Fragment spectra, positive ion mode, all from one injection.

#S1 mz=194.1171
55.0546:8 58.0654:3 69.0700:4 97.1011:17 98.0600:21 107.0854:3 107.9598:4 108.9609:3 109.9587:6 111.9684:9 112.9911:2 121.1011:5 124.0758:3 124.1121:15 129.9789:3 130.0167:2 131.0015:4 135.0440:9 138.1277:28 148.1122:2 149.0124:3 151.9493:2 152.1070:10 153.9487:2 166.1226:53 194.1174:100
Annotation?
The ion is C11H16NO2+. RT = 3.8 min.
Fragment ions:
55.0546: C4H7+
58.0654: C3H8N+
69.0700: C5H9+
97.1011: C7H13+
98.0600: C5H8NO+
107.0854: C8H11+
121.1011: C9H13+
124.0758: C7H10NO+
124.1121: C8H14N+
135.0440: C8H7O2+
138.1277: C9H16N+
148.1122: C10H14N+
152.1070: C9H14NO+
166.1226: C10H16NO+
194.1174: precursor

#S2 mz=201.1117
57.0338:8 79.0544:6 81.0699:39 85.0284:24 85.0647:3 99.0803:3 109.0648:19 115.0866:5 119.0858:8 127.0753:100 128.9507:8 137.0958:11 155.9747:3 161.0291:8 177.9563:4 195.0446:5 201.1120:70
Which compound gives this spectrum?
The ion is C10H17O4+. RT = 3.1 min.
Fragment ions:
57.0338: C3H5O+
79.0544: C6H7+
81.0699: C6H9+
85.0284: C4H5O2+
109.0648: C7H9O+
119.0858: C9H11+
127.0753: C7H11O2+
137.0958: C9H13O+
201.1120: precursor

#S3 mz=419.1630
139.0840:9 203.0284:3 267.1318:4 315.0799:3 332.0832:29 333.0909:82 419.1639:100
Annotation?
No confident match or formula. RT = 3.8 min

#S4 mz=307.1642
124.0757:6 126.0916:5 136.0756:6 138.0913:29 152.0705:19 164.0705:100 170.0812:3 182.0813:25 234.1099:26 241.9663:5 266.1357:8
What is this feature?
The ion is C16H23N2O4+. RT = 3.6 min.
Fragment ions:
124.0757: C7H10NO+
126.0916: C7H12NO+
136.0756: C8H10NO+
138.0913: C8H12NO+
152.0705: C8H10NO2+
164.0705: C9H10NO2+
182.0813: C9H12NO3+

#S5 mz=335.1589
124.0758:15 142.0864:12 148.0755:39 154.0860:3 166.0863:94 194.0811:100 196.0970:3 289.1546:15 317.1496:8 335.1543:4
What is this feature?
The ion is C17H23N2O5+. RT = 3.4 min.
Fragment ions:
124.0758: C7H10NO+
142.0864: C7H12NO2+
148.0755: C9H10NO+
166.0863: C9H12NO2+
194.0811: C10H12NO3+
289.1546: C16H21N2O3+
317.1496: C17H21N2O4+

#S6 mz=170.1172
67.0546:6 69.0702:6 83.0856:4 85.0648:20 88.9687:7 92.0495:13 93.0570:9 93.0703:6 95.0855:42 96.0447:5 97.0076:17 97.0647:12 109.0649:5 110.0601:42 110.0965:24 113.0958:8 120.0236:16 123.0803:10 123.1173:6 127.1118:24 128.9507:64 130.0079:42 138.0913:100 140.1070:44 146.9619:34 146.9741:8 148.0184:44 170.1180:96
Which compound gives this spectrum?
The ion is C9H16NO2+. RT = 3.2 min.
Fragment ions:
67.0546: C5H7+
69.0702: C5H9+
83.0856: C6H11+
85.0648: C5H9O+
92.0495: C6H6N+
93.0703: C7H9+
95.0855: C7H11+
96.0447: C5H6NO+
97.0647: C6H9O+
109.0649: C7H9O+
110.0601: C6H8NO+
110.0965: C7H12N+
113.0958: C7H13O+
123.0803: C8H11O+
127.1118: C8H15O+
138.0913: C8H12NO+
140.1070: C8H14NO+
170.1180: precursor

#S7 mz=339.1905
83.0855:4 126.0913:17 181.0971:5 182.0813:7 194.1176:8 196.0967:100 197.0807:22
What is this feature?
C17H27N2O5+ fits the precursor and fragments; [M+H]+ of C17H26N2O5. Structure not assigned. RT = 3.3 min.
Fragment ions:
126.0913: C7H12NO+
181.0971: C9H13N2O2+
182.0813: C9H12NO3+
194.1176: C11H16NO2+
196.0967: C10H14NO3+
197.0807: C10H13O4+

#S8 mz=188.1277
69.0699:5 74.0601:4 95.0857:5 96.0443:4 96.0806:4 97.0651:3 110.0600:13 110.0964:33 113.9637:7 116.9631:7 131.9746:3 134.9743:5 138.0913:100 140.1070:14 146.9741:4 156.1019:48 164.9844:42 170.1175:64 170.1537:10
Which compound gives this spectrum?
C9H18NO3+; most likely C9H17NO3 as [M+H]+. No structure assigned. RT = 3.2 min.
Fragment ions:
69.0699: C5H9+
95.0857: C7H11+
96.0806: C6H10N+
110.0600: C6H8NO+
110.0964: C7H12N+
138.0913: C8H12NO+
140.1070: C8H14NO+
156.1019: C8H14NO2+
170.1175: C9H16NO2+

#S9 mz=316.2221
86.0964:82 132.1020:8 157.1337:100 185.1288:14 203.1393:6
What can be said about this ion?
C15H30N3O4+; most likely C15H29N3O4 as [M+H]+. No structure assigned. RT = 3.3 min.
Chance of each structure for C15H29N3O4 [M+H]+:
Ala-Ile-Ile, CCC(C)C(NC(=O)C(NC(=O)C(C)N)C(C)CC)C(=O)O: 8%
Ala-Ile-Leu, CCC(C)C(NC(=O)C(C)N)C(=O)NC(CC(C)C)C(=O)O: 6%
Ala-Leu-Ile, CCC(C)C(NC(=O)C(CC(C)C)NC(=O)C(C)N)C(=O)O: 5%
Ala-Leu-Leu, CC(C)CC(NC(=O)C(CC(C)C)NC(=O)C(C)N)C(=O)O: 3%
something else: 78%
Fragment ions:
86.0964: C5H12N+
132.1020: C6H14NO2+
157.1337: C8H17N2O+
185.1288: C9H17N2O2+
203.1393: C9H19N2O3+

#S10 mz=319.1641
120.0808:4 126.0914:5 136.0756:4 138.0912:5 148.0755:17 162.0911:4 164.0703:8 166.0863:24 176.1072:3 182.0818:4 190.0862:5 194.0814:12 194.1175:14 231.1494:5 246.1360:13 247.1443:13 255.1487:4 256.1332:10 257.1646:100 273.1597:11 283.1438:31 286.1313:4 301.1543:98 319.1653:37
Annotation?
C17H23N2O4+; most likely C17H22N2O4 as [M+H]+. No structure assigned. RT = 3.7 min.
Fragment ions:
120.0808: C8H10N+
126.0914: C7H12NO+
138.0912: C8H12NO+
148.0755: C9H10NO+
162.0911: C10H12NO+
164.0703: C9H10NO2+
166.0863: C9H12NO2+
190.0862: C11H12NO2+
194.0814: C10H12NO3+
194.1175: C11H16NO2+
231.1494: C14H19N2O+
246.1360: C14H18N2O2+•
247.1443: C14H19N2O2+
256.1332: C16H18NO2+
257.1646: C16H21N2O+
273.1597: C16H21N2O2+
283.1438: C17H19N2O2+
301.1543: C17H21N2O3+
319.1653: precursor

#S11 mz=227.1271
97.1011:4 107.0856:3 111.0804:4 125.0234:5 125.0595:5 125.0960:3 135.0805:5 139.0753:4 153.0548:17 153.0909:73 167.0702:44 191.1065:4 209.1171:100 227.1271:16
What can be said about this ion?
C12H19O4+; most likely C12H18O4 as [M+H]+. No structure assigned. Class: Pyrans. RT = 3.7 min.
Chance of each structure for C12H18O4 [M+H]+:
Diapopyrone, Cc1c(O)cc(CCC(C)C(C)O)oc1=O: 21%
Sydowiones B, CCC(C)C(O)Cc1cc(O)c(C)c(=O)o1: 6%
something else: 73%
Fragment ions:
125.0234: C6H5O3+
125.0595: C7H9O2+
135.0805: C9H11O+
139.0753: C8H11O2+
153.0548: C8H9O3+
153.0909: C9H13O2+
167.0702: C9H11O3+
191.1065: C12H15O2+
209.1171: C12H17O3+
227.1271: precursor

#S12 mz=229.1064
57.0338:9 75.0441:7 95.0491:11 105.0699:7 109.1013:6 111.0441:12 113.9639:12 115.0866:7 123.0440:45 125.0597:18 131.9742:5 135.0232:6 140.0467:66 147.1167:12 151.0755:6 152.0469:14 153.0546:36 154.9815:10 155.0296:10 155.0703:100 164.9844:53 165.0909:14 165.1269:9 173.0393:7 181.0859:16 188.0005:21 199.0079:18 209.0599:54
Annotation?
C11H17O5+; most likely C11H16O5 as [M+H]+. No structure assigned. RT = 3.7 min.
Chance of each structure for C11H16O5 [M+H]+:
3-(2,6-dimethoxyphenoxy)propane-1,2-diol, COc1cccc(OC)c1OCC(O)CO: 48%
3-(2,3-dimethoxyphenoxy)propane-1,2-diol, COc1cccc(OCC(O)CO)c1OC: 5%
something else: 47%
Fragment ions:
57.0338: C3H5O+
75.0441: C3H7O2+
95.0491: C6H7O+
105.0699: C8H9+
109.1013: C8H13+
111.0441: C6H7O2+
123.0440: C7H7O2+
125.0597: C7H9O2+
140.0467: C7H8O3+•
151.0755: C9H11O2+
152.0469: C8H8O3+•
153.0546: C8H9O3+
155.0703: C8H11O3+
165.0909: C10H13O2+
181.0859: C10H13O3+

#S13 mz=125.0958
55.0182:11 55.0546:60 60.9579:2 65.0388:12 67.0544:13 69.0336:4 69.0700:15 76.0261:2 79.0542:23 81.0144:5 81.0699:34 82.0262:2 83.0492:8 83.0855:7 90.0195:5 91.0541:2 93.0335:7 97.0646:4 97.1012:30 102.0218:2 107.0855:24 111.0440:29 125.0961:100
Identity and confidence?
The ion is C8H13O+. RT = 3.6 min.
Fragment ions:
55.0182: C3H3O+
55.0546: C4H7+
65.0388: C5H5+
67.0544: C5H7+
69.0336: C4H5O+
69.0700: C5H9+
79.0542: C6H7+
81.0699: C6H9+
83.0492: C5H7O+
83.0855: C6H11+
97.0646: C6H9O+
97.1012: C7H13+
107.0855: C8H11+
125.0961: precursor

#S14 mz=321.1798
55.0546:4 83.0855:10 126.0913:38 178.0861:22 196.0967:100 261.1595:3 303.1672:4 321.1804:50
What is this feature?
Best ion formula, uncertain: C17H25N2O4+. RT = 3.6 min.
Fragment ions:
83.0855: C6H11+
126.0913: C7H12NO+
178.0861: C10H12NO2+
196.0967: C10H14NO3+
321.1804: precursor

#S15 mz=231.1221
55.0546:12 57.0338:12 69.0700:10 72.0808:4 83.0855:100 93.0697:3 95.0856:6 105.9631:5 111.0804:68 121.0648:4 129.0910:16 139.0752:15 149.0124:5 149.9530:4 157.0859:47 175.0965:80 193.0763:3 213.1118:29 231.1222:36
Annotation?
The ion is C11H19O5+. RT = 3.3 min.
Chance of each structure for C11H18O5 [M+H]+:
8-(oxiran-2-ylmethoxy)-8-oxooctanoic acid, O=C(O)CCCCCCC(=O)OCC1CO1: 24%
O=C1CCCCCCC(=O)OC(CO)CO1 (in silico): 3%
something else: 73%
Fragment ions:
55.0546: C4H7+
57.0338: C3H5O+
69.0700: C5H9+
83.0855: C6H11+
95.0856: C7H11+
111.0804: C7H11O+
121.0648: C8H9O+
129.0910: C7H13O2+
139.0752: C8H11O2+
157.0859: C8H13O3+
175.0965: C8H15O4+
213.1118: C11H17O4+
231.1222: precursor

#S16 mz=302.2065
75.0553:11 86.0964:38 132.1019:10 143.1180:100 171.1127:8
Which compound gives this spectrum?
C14H28N3O4+; most likely C14H27N3O4 as [M+H]+. No structure assigned. RT = 3.3 min.
Chance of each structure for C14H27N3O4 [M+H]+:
Gly-Ile-Ile, CCC(C)C(NC(=O)C(NC(=O)CN)C(C)CC)C(=O)O: 17%
Gly-Leu-Ile, CCC(C)C(NC(=O)C(CC(C)C)NC(=O)CN)C(=O)O: 5%
Gly-Ile-Leu, CCC(C)C(NC(=O)CN)C(=O)NC(CC(C)C)C(=O)O: 4%
something else: 74%
Fragment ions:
75.0553: C2H7N2O+
86.0964: C5H12N+
132.1019: C6H14NO2+
143.1180: C7H15N2O+
171.1127: C8H15N2O2+

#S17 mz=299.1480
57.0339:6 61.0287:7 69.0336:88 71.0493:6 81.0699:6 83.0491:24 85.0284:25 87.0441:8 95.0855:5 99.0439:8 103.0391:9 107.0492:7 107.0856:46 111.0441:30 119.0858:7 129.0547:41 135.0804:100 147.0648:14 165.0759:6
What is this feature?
C15H23O6+; most likely C15H22O6 as [M+H]+. No structure assigned. RT = 3.9 min.
Chance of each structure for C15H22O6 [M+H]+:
Cc1ccc(C2OCC(O)C(C(O)C(O)CO)O2)cc1C: 14%
Cc1ccc(C2OC(CO)C(O)C(C(O)CO)O2)cc1C: 11%
Cc1ccc(C2OCC(O)C(C(O)C(O)CO)O2)c(C)c1: 5%
something else: 70%
Fragment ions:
57.0339: C3H5O+
61.0287: C2H5O2+
69.0336: C4H5O+
71.0493: C4H7O+
81.0699: C6H9+
83.0491: C5H7O+
85.0284: C4H5O2+
87.0441: C4H7O2+
95.0855: C7H11+
99.0439: C5H7O2+
103.0391: C4H7O3+
107.0492: C7H7O+
107.0856: C8H11+
111.0441: C6H7O2+
119.0858: C9H11+
129.0547: C6H9O3+
135.0804: C9H11O+
147.0648: C6H11O4+
165.0759: C6H13O5+

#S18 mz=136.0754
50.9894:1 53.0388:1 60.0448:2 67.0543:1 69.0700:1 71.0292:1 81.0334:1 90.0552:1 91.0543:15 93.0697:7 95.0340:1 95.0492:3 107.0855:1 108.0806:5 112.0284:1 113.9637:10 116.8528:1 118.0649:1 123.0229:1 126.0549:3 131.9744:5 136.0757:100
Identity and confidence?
The ion is C8H10NO+. RT = 3.4 min.
Fragment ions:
53.0388: C4H5+
60.0448: C2H6NO+
67.0543: C5H7+
69.0700: C5H9+
81.0334: C5H5O+
91.0543: C7H7+
93.0697: C7H9+
95.0492: C6H7O+
108.0806: C7H10N+
118.0649: C8H8N+
136.0757: precursor

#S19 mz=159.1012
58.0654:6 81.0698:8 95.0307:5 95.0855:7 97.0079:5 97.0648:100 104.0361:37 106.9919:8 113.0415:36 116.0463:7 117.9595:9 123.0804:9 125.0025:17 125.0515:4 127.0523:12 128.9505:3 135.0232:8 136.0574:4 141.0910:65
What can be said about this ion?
C8H15O3+; most likely C8H14O3 as [M+H]+. No structure assigned. RT = 3.6 min.
Fragment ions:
81.0698: C6H9+
95.0855: C7H11+
97.0648: C6H9O+
123.0804: C8H11O+
141.0910: C8H13O2+

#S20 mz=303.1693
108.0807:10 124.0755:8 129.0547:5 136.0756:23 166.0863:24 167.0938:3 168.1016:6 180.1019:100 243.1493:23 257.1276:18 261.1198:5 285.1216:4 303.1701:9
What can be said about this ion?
The ion is C17H23N2O3+. RT = 3.9 min.
Fragment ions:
108.0807: C7H10N+
124.0755: C7H10NO+
129.0547: C6H9O3+
136.0756: C8H10NO+
166.0863: C9H12NO2+
168.1016: C9H14NO2+
180.1019: C10H14NO2+
243.1493: C15H19N2O+
257.1276: C15H17N2O2+
303.1701: precursor

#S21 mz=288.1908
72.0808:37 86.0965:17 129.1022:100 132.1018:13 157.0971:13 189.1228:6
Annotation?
C13H26N3O4+; most likely C13H25N3O4 as [M+H]+. No structure assigned. Class: Carboxylic acids and derivatives. RT = 3.0 min.
Chance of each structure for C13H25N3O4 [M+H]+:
Gly-Val-Leu, CC(C)CC(NC(=O)C(NC(=O)CN)C(C)C)C(=O)O: 32%
Gly-Val-Ile, CCC(C)C(NC(=O)C(NC(=O)CN)C(C)C)C(=O)O: 7%
something else: 61%
Fragment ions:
72.0808: C4H10N+
86.0965: C5H12N+
129.1022: C6H13N2O+
132.1018: C6H14NO2+
157.0971: C7H13N2O2+
189.1228: C8H17N2O3+

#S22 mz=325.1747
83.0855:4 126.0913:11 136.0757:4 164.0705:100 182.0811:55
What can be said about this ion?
Best ion formula, uncertain: C16H25N2O5+. This ion alone may not settle the call. RT = 3.4 min.
Fragment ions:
126.0913: C7H12NO+
164.0705: C9H10NO2+
182.0811: C9H12NO3+

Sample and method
Sample origin: Felis chaus
Acquired on: Q Exactive
Extract: 50% methanol
Material: feces
Method: LC-MS/MS, Q Exactive, DDA
Project: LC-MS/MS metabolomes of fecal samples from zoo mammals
Keywords: Feces
Accession: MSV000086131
